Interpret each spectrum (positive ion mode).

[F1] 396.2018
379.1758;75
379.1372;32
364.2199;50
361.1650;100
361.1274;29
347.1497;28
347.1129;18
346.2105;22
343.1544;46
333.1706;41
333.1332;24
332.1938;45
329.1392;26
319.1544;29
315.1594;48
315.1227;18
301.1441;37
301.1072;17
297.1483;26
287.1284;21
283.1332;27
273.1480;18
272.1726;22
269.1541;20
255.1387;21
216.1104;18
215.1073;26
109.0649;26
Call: Ion C20H30NO7+, likely [M+NH4]+ of C20H26O7; structure open. Estimated probability 0.93. tR 383 s.
Annotated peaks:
379.1758 = C20H27O7+
361.1650 = C20H25O6+
347.1497 = C19H23O6+
343.1544 = C20H23O5+
333.1706 = C19H25O5+
333.1332 = C18H21O6+
329.1392 = C19H21O5+
319.1544 = C18H23O5+
315.1594 = C19H23O4+
315.1227 = C18H19O5+
301.1441 = C18H21O4+
301.1072 = C17H17O5+
297.1483 = C19H21O3+
287.1284 = C17H19O4+
283.1332 = C18H19O3+
273.1480 = C17H21O3+
269.1541 = C18H21O2+
255.1387 = C17H19O2+
215.1073 = C14H15O2+
109.0649 = C7H9O+

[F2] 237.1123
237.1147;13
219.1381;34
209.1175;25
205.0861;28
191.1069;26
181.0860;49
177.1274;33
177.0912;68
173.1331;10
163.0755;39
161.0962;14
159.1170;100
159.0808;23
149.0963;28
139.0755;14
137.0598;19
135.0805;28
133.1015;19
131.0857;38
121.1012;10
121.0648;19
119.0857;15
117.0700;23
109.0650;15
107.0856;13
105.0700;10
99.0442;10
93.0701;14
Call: The ion is C13H17O4+. Estimated probability 0.99. tR 377 s.
Annotated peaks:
237.1147 = C13H17O4+ precursor
209.1175 = C12H17O3+
205.0861 = C12H13O3+
191.1069 = C12H15O2+
181.0860 = C10H13O3+
177.0912 = C11H13O2+
163.0755 = C10H11O2+
161.0962 = C11H13O+
159.1170 = C12H15+
159.0808 = C11H11O+
149.0963 = C10H13O+
139.0755 = C8H11O2+
137.0598 = C8H9O2+
135.0805 = C9H11O+
133.1015 = C10H13+
131.0857 = C10H11+
121.1012 = C9H13+
121.0648 = C8H9O+
119.0857 = C9H11+
117.0700 = C9H9+
109.0650 = C7H9O+
107.0856 = C8H11+
105.0700 = C8H9+
99.0442 = C5H7O2+
93.0701 = C7H9+

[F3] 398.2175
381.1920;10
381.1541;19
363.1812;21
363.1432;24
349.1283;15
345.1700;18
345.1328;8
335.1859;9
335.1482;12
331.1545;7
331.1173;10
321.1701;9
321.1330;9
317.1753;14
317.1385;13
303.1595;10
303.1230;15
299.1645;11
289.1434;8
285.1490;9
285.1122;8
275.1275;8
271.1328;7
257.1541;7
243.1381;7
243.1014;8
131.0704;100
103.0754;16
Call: Ion C20H32NO7+, likely [M+NH4]+ of C20H28O7; structure open. Estimated probability 0.94. tR 382 s.
Annotated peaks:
381.1920 = C20H29O7+
363.1812 = C20H27O6+
345.1700 = C20H25O5+
335.1859 = C19H27O5+
335.1482 = C18H23O6+
331.1545 = C19H23O5+
321.1701 = C18H25O5+
321.1330 = C17H21O6+
317.1753 = C19H25O4+
317.1385 = C18H21O5+
303.1595 = C18H23O4+
303.1230 = C17H19O5+
299.1645 = C19H23O3+
289.1434 = C17H21O4+
285.1490 = C18H21O3+
285.1122 = C17H17O4+
271.1328 = C17H19O3+
257.1541 = C17H21O2+
131.0704 = C6H11O3+
103.0754 = C5H11O2+

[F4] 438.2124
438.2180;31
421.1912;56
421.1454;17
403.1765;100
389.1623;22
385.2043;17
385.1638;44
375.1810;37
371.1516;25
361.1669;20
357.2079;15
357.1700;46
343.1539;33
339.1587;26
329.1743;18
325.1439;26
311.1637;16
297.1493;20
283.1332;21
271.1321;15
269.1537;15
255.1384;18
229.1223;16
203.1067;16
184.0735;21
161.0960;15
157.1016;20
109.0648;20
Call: Ion C22H32NO8+, likely [M+NH4]+ of C22H28O8; structure open. Estimated probability 0.92. tR 380 s.
Annotated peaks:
438.2180 = C22H32NO8+ precursor
403.1765 = C22H27O7+
385.1638 = C22H25O6+
375.1810 = C21H27O6+
357.1700 = C21H25O5+
343.1539 = C20H23O5+
339.1587 = C21H23O4+
329.1743 = C20H25O4+
325.1439 = C20H21O4+
311.1637 = C20H23O3+
297.1493 = C19H21O3+
269.1537 = C18H21O2+
255.1384 = C17H19O2+
229.1223 = C15H17O2+
203.1067 = C13H15O2+
184.0735 = C9H12O4+•
161.0960 = C11H13O+
157.1016 = C12H13+
109.0648 = C7H9O+

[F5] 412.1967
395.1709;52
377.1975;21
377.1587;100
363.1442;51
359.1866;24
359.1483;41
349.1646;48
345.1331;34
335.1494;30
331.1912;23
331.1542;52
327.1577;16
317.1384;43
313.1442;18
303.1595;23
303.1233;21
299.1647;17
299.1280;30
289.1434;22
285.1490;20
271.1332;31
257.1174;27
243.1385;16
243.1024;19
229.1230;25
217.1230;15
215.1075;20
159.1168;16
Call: Ion C20H30NO8+, likely [M+NH4]+ of C20H26O8; structure open. Estimated probability 0.97. tR 386 s.
Annotated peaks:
395.1709 = C20H27O8+
377.1587 = C20H25O7+
363.1442 = C19H23O7+
359.1483 = C20H23O6+
349.1646 = C19H25O6+
345.1331 = C19H21O6+
335.1494 = C18H23O6+
331.1542 = C19H23O5+
317.1384 = C18H21O5+
313.1442 = C19H21O4+
303.1595 = C18H23O4+
303.1233 = C17H19O5+
299.1647 = C19H23O3+
299.1280 = C18H19O4+
289.1434 = C17H21O4+
285.1490 = C18H21O3+
271.1332 = C17H19O3+
243.1385 = C16H19O2+
229.1230 = C15H17O2+
217.1230 = C14H17O2+
215.1075 = C14H15O2+
159.1168 = C12H15+

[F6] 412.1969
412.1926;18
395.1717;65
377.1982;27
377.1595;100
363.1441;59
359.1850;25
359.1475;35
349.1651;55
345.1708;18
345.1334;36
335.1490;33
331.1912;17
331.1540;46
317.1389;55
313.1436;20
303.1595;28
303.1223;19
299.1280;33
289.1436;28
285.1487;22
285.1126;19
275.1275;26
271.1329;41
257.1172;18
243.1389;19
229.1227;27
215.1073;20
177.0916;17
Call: Ion C20H30NO8+, likely [M+NH4]+ of C20H26O8; structure open. Estimated probability 0.97. tR 392 s.
Annotated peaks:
412.1926 = C20H30NO8+ precursor
395.1717 = C20H27O8+
377.1595 = C20H25O7+
363.1441 = C19H23O7+
349.1651 = C19H25O6+
345.1334 = C19H21O6+
335.1490 = C18H23O6+
331.1540 = C19H23O5+
317.1389 = C18H21O5+
313.1436 = C19H21O4+
303.1595 = C18H23O4+
303.1223 = C17H19O5+
299.1280 = C18H19O4+
289.1436 = C17H21O4+
285.1487 = C18H21O3+
285.1126 = C17H17O4+
275.1275 = C16H19O4+
271.1329 = C17H19O3+
243.1389 = C16H19O2+
229.1227 = C15H17O2+
215.1073 = C14H15O2+
177.0916 = C11H13O2+

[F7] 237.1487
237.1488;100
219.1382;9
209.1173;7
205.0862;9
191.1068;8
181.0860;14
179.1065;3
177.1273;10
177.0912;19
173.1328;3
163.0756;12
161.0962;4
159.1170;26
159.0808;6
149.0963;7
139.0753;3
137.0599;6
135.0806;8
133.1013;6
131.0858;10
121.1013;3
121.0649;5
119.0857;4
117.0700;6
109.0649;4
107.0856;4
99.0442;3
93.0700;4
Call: Ion C14H21O3+, likely [M+H]+ of C14H20O3; structure open. Estimated probability 0.89. tR 376 s.
Annotated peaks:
237.1488 = C14H21O3+ precursor
219.1382 = C14H19O2+
209.1173 = C12H17O3+
191.1068 = C12H15O2+
181.0860 = C10H13O3+
179.1065 = C11H15O2+
177.1273 = C12H17O+
177.0912 = C11H13O2+
173.1328 = C13H17+
163.0756 = C10H11O2+
161.0962 = C11H13O+
159.1170 = C12H15+
159.0808 = C11H11O+
149.0963 = C10H13O+
139.0753 = C8H11O2+
137.0599 = C8H9O2+
135.0806 = C9H11O+
133.1013 = C10H13+
131.0858 = C10H11+
121.1013 = C9H13+
121.0649 = C8H9O+
119.0857 = C9H11+
117.0700 = C9H9+
109.0649 = C7H9O+
107.0856 = C8H11+
99.0442 = C5H7O2+
93.0700 = C7H9+

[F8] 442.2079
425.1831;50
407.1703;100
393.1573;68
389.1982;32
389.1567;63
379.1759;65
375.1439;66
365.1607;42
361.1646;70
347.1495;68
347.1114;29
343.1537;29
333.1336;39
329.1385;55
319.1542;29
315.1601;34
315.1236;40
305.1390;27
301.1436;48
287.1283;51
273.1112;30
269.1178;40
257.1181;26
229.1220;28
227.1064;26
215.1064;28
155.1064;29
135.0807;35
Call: Ion C21H32NO9+, likely [M+NH4]+ of C21H28O9; structure open. Estimated probability 0.96. tR 376 s.
Annotated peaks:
407.1703 = C21H27O8+
379.1759 = C20H27O7+
375.1439 = C20H23O7+
365.1607 = C19H25O7+
361.1646 = C20H25O6+
347.1495 = C19H23O6+
343.1537 = C20H23O5+
333.1336 = C18H21O6+
329.1385 = C19H21O5+
319.1542 = C18H23O5+
315.1601 = C19H23O4+
315.1236 = C18H19O5+
305.1390 = C17H21O5+
301.1436 = C18H21O4+
229.1220 = C15H17O2+
227.1064 = C15H15O2+
215.1064 = C14H15O2+
155.1064 = C9H15O2+
135.0807 = C9H11O+

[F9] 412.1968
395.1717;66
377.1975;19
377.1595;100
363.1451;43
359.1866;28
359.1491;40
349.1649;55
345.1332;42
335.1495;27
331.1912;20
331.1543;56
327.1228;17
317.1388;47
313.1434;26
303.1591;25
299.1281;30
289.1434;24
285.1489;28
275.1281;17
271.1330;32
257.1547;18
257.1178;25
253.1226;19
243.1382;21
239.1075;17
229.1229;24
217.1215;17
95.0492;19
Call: Ion C20H30NO8+, likely [M+NH4]+ of C20H26O8; structure open. Estimated probability 0.95. tR 380 s.
Annotated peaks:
395.1717 = C20H27O8+
377.1595 = C20H25O7+
363.1451 = C19H23O7+
359.1491 = C20H23O6+
349.1649 = C19H25O6+
345.1332 = C19H21O6+
335.1495 = C18H23O6+
331.1543 = C19H23O5+
327.1228 = C19H19O5+
317.1388 = C18H21O5+
313.1434 = C19H21O4+
303.1591 = C18H23O4+
299.1281 = C18H19O4+
289.1434 = C17H21O4+
285.1489 = C18H21O3+
275.1281 = C16H19O4+
271.1330 = C17H19O3+
257.1547 = C17H21O2+
253.1226 = C17H17O2+
243.1382 = C16H19O2+
229.1229 = C15H17O2+
95.0492 = C6H7O+

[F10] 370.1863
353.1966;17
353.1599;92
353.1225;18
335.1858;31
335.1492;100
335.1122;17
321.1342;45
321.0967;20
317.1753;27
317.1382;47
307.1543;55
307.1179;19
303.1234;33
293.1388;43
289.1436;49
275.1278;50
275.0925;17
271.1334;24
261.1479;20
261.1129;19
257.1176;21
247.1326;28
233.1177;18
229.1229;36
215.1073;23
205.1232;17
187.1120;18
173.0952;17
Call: Ion C18H28NO7+, likely [M+NH4]+ of C18H24O7; structure open. Estimated probability 0.99. tR 378 s.
Annotated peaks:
353.1599 = C18H25O7+
335.1492 = C18H23O6+
321.1342 = C17H21O6+
317.1382 = C18H21O5+
307.1543 = C17H23O5+
307.1179 = C16H19O6+
303.1234 = C17H19O5+
293.1388 = C16H21O5+
289.1436 = C17H21O4+
275.1278 = C16H19O4+
275.0925 = C15H15O5+
271.1334 = C17H19O3+
261.1479 = C16H21O3+
261.1129 = C15H17O4+
257.1176 = C16H17O3+
247.1326 = C15H19O3+
233.1177 = C14H17O3+
229.1229 = C15H17O2+
205.1232 = C13H17O2+
187.1120 = C13H15O+

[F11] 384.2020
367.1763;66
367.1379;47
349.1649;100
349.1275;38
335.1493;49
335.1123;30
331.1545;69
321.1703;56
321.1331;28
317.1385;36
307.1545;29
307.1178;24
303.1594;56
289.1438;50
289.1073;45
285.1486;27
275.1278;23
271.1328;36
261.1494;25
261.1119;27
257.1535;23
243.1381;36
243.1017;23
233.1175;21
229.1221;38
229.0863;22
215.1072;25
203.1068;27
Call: Ion C19H30NO7+, likely [M+NH4]+ of C19H26O7; structure open. Estimated probability 0.96. tR 389 s.
Annotated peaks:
367.1763 = C19H27O7+
349.1649 = C19H25O6+
335.1493 = C18H23O6+
331.1545 = C19H23O5+
321.1703 = C18H25O5+
321.1331 = C17H21O6+
317.1385 = C18H21O5+
307.1545 = C17H23O5+
307.1178 = C16H19O6+
303.1594 = C18H23O4+
289.1438 = C17H21O4+
289.1073 = C16H17O5+
285.1486 = C18H21O3+
275.1278 = C16H19O4+
271.1328 = C17H19O3+
261.1494 = C16H21O3+
257.1535 = C17H21O2+
243.1381 = C16H19O2+
233.1175 = C14H17O3+
203.1068 = C13H15O2+

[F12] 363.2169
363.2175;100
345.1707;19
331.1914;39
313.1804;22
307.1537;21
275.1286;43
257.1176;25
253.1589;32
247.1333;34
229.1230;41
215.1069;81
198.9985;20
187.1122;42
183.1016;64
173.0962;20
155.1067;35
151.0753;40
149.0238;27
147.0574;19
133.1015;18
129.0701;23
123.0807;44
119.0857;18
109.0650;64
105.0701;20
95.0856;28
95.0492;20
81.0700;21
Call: The ion is C21H31O5+. Estimated probability 0.99. tR 375 s.
Annotated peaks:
363.2175 = C21H31O5+ precursor
331.1914 = C20H27O4+
313.1804 = C20H25O3+
307.1537 = C17H23O5+
275.1286 = C16H19O4+
253.1589 = C18H21O+
247.1333 = C15H19O3+
229.1230 = C15H17O2+
215.1069 = C14H15O2+
187.1122 = C13H15O+
183.1016 = C10H15O3+
173.0962 = C12H13O+
155.1067 = C9H15O2+
151.0753 = C9H11O2+
149.0238 = C8H5O3+
133.1015 = C10H13+
129.0701 = C10H9+
123.0807 = C8H11O+
119.0857 = C9H11+
109.0650 = C7H9O+
105.0701 = C8H9+
95.0856 = C7H11+
95.0492 = C6H7O+
81.0700 = C6H9+

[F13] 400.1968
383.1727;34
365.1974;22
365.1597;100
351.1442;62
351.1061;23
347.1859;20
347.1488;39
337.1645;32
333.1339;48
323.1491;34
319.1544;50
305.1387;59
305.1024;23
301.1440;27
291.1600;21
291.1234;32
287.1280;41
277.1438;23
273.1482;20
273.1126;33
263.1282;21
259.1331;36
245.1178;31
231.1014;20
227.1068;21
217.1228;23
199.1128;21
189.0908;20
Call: Ion C19H30NO8+, likely [M+NH4]+ of C19H26O8; structure open. Estimated probability 0.97. tR 387 s.
Annotated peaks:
365.1597 = C19H25O7+
351.1442 = C18H23O7+
347.1488 = C19H23O6+
337.1645 = C18H25O6+
333.1339 = C18H21O6+
323.1491 = C17H23O6+
319.1544 = C18H23O5+
305.1387 = C17H21O5+
305.1024 = C16H17O6+
301.1440 = C18H21O4+
291.1600 = C17H23O4+
291.1234 = C16H19O5+
287.1280 = C17H19O4+
277.1438 = C16H21O4+
273.1482 = C17H21O3+
273.1126 = C16H17O4+
263.1282 = C15H19O4+
259.1331 = C16H19O3+
217.1228 = C14H17O2+
199.1128 = C14H15O+
189.0908 = C12H13O2+

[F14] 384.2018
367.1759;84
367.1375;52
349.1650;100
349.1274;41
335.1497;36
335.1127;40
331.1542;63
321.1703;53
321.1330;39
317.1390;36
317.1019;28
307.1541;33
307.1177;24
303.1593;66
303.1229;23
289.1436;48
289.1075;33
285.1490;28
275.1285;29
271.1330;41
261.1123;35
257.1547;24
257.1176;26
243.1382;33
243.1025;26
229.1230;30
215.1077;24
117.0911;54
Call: Ion C19H30NO7+, likely [M+NH4]+ of C19H26O7; structure open. Estimated probability 0.94. tR 377 s.
Annotated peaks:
367.1759 = C19H27O7+
349.1650 = C19H25O6+
335.1497 = C18H23O6+
331.1542 = C19H23O5+
321.1703 = C18H25O5+
321.1330 = C17H21O6+
317.1390 = C18H21O5+
307.1541 = C17H23O5+
307.1177 = C16H19O6+
303.1593 = C18H23O4+
303.1229 = C17H19O5+
289.1436 = C17H21O4+
289.1075 = C16H17O5+
285.1490 = C18H21O3+
275.1285 = C16H19O4+
271.1330 = C17H19O3+
257.1547 = C17H21O2+
257.1176 = C16H17O3+
243.1382 = C16H19O2+
117.0911 = C6H13O2+

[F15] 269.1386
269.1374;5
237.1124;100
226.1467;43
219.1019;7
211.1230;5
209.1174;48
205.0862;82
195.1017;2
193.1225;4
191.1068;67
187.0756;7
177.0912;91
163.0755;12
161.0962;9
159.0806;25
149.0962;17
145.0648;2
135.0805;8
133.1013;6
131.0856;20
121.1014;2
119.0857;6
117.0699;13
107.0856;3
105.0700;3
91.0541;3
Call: Ion C14H21O5+, likely [M+H]+ of C14H20O5; structure open. Estimated probability 0.96. tR 375 s.
Annotated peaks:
269.1374 = C14H21O5+ precursor
237.1124 = C13H17O4+
219.1019 = C13H15O3+
209.1174 = C12H17O3+
205.0862 = C12H13O3+
193.1225 = C12H17O2+
191.1068 = C12H15O2+
187.0756 = C12H11O2+
177.0912 = C11H13O2+
163.0755 = C10H11O2+
161.0962 = C11H13O+
159.0806 = C11H11O+
149.0962 = C10H13O+
135.0805 = C9H11O+
133.1013 = C10H13+
131.0856 = C10H11+
119.0857 = C9H11+
117.0699 = C9H9+

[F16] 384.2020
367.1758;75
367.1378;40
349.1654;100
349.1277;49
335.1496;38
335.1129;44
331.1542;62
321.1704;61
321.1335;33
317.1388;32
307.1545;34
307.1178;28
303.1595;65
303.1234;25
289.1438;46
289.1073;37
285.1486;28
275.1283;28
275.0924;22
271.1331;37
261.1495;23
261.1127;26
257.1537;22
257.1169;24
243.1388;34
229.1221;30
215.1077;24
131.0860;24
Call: Ion C19H30NO7+, likely [M+NH4]+ of C19H26O7; structure open. Estimated probability 0.97. tR 383 s.
Annotated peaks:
367.1758 = C19H27O7+
349.1654 = C19H25O6+
335.1496 = C18H23O6+
331.1542 = C19H23O5+
321.1704 = C18H25O5+
321.1335 = C17H21O6+
317.1388 = C18H21O5+
307.1545 = C17H23O5+
307.1178 = C16H19O6+
303.1595 = C18H23O4+
303.1234 = C17H19O5+
289.1438 = C17H21O4+
289.1073 = C16H17O5+
285.1486 = C18H21O3+
275.1283 = C16H19O4+
271.1331 = C17H19O3+
261.1495 = C16H21O3+
257.1537 = C17H21O2+
257.1169 = C16H17O3+
243.1388 = C16H19O2+
131.0860 = C10H11+

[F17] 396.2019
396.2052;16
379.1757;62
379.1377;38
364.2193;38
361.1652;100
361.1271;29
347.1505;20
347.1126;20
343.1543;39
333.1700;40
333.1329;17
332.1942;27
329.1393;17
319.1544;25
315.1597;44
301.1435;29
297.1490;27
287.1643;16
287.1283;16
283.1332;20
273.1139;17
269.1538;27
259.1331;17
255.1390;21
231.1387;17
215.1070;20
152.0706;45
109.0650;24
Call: The ion is C20H30NO7+. Estimated probability 1.00. tR 375 s.
Annotated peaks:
396.2052 = C20H30NO7+ precursor
379.1757 = C20H27O7+
361.1652 = C20H25O6+
347.1505 = C19H23O6+
343.1543 = C20H23O5+
333.1700 = C19H25O5+
333.1329 = C18H21O6+
329.1393 = C19H21O5+
319.1544 = C18H23O5+
315.1597 = C19H23O4+
301.1435 = C18H21O4+
297.1490 = C19H21O3+
287.1643 = C18H23O3+
287.1283 = C17H19O4+
283.1332 = C18H19O3+
269.1538 = C18H21O2+
259.1331 = C16H19O3+
255.1390 = C17H19O2+
231.1387 = C15H19O2+
215.1070 = C14H15O2+
152.0706 = C8H10NO2+
109.0650 = C7H9O+

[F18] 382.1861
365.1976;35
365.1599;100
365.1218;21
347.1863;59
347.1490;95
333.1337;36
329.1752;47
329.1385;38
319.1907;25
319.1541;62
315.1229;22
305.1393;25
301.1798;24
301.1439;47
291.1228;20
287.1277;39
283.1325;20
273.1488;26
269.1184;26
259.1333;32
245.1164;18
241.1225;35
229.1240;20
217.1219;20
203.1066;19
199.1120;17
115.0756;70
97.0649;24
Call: Ion C19H28NO7+, likely [M+NH4]+ of C19H24O7; structure open. Estimated probability 0.93. tR 385 s.
Annotated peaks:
365.1599 = C19H25O7+
347.1490 = C19H23O6+
333.1337 = C18H21O6+
329.1385 = C19H21O5+
319.1541 = C18H23O5+
315.1229 = C18H19O5+
305.1393 = C17H21O5+
301.1439 = C18H21O4+
291.1228 = C16H19O5+
287.1277 = C17H19O4+
283.1325 = C18H19O3+
273.1488 = C17H21O3+
269.1184 = C17H17O3+
259.1333 = C16H19O3+
241.1225 = C16H17O2+
217.1219 = C14H17O2+
203.1066 = C13H15O2+
199.1120 = C14H15O+
115.0756 = C6H11O2+
97.0649 = C6H9O+

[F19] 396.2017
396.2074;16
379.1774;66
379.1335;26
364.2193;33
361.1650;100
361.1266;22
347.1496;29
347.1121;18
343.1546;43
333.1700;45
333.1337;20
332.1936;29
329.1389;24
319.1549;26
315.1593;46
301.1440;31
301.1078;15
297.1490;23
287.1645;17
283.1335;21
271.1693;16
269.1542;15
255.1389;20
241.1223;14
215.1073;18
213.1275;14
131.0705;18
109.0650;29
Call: Ion C20H30NO7+, likely [M+NH4]+ of C20H26O7; structure open. Estimated probability 0.94. tR 388 s.
Annotated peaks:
361.1650 = C20H25O6+
347.1496 = C19H23O6+
343.1546 = C20H23O5+
333.1700 = C19H25O5+
333.1337 = C18H21O6+
329.1389 = C19H21O5+
319.1549 = C18H23O5+
315.1593 = C19H23O4+
301.1440 = C18H21O4+
301.1078 = C17H17O5+
297.1490 = C19H21O3+
287.1645 = C18H23O3+
283.1335 = C18H19O3+
271.1693 = C18H23O2+
269.1542 = C18H21O2+
255.1389 = C17H19O2+
215.1073 = C14H15O2+
213.1275 = C15H17O+
131.0705 = C6H11O3+
109.0650 = C7H9O+

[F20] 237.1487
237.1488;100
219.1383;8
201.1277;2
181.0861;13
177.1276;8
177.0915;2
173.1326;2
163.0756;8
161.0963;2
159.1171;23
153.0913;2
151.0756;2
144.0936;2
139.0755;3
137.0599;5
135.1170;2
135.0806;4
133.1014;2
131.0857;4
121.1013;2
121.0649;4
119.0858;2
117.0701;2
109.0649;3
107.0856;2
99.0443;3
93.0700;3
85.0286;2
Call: Ion C14H21O3+, likely [M+H]+ of C14H20O3; structure open. Estimated probability 0.90. tR 389 s.
Annotated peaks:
237.1488 = C14H21O3+ precursor
219.1383 = C14H19O2+
201.1277 = C14H17O+
181.0861 = C10H13O3+
177.1276 = C12H17O+
177.0915 = C11H13O2+
173.1326 = C13H17+
163.0756 = C10H11O2+
161.0963 = C11H13O+
159.1171 = C12H15+
153.0913 = C9H13O2+
151.0756 = C9H11O2+
139.0755 = C8H11O2+
137.0599 = C8H9O2+
135.1170 = C10H15+
135.0806 = C9H11O+
133.1014 = C10H13+
131.0857 = C10H11+
121.1013 = C9H13+
121.0649 = C8H9O+
119.0858 = C9H11+
117.0701 = C9H9+
109.0649 = C7H9O+
107.0856 = C8H11+
99.0443 = C5H7O2+
93.0700 = C7H9+
85.0286 = C4H5O2+

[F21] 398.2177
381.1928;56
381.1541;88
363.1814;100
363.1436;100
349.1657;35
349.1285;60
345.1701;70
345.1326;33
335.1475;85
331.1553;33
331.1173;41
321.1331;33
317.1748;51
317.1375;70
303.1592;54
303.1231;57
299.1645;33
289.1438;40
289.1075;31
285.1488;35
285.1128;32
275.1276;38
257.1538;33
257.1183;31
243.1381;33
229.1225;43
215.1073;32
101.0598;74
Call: Ion C20H32NO7+, likely [M+NH4]+ of C20H28O7; structure open. Estimated probability 0.98. tR 388 s.
Annotated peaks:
363.1814 = C20H27O6+
349.1657 = C19H25O6+
345.1701 = C20H25O5+
331.1553 = C19H23O5+
321.1331 = C17H21O6+
317.1748 = C19H25O4+
303.1592 = C18H23O4+
303.1231 = C17H19O5+
299.1645 = C19H23O3+
289.1438 = C17H21O4+
285.1488 = C18H21O3+
285.1128 = C17H17O4+
257.1538 = C17H21O2+
215.1073 = C14H15O2+
101.0598 = C5H9O2+

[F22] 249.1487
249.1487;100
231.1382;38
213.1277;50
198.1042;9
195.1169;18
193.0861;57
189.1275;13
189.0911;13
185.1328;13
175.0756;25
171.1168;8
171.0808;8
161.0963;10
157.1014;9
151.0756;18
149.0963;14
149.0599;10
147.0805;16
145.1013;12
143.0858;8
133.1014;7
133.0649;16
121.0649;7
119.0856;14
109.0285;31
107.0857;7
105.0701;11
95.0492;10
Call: The ion is C15H21O3+. Estimated probability 1.00. tR 387 s.
Annotated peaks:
249.1487 = C15H21O3+ precursor
231.1382 = C15H19O2+
213.1277 = C15H17O+
198.1042 = C14H14O+•
195.1169 = C15H15+
193.0861 = C11H13O3+
189.1275 = C13H17O+
189.0911 = C12H13O2+
185.1328 = C14H17+
175.0756 = C11H11O2+
171.1168 = C13H15+
171.0808 = C12H11O+
161.0963 = C11H13O+
157.1014 = C12H13+
151.0756 = C9H11O2+
149.0963 = C10H13O+
149.0599 = C9H9O2+
147.0805 = C10H11O+
145.1013 = C11H13+
143.0858 = C11H11+
133.1014 = C10H13+
133.0649 = C9H9O+
121.0649 = C8H9O+
119.0856 = C9H11+
109.0285 = C6H5O2+
107.0857 = C8H11+
105.0701 = C8H9+
95.0492 = C6H7O+

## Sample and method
Source given for the study: Ocean Environmental Samples
MS platform: Q Exactive
Run details: method: Q Exactive
Project: 220420 EcoHABMBARI0421 EnvMetabOrbi
Keywords: Ocean
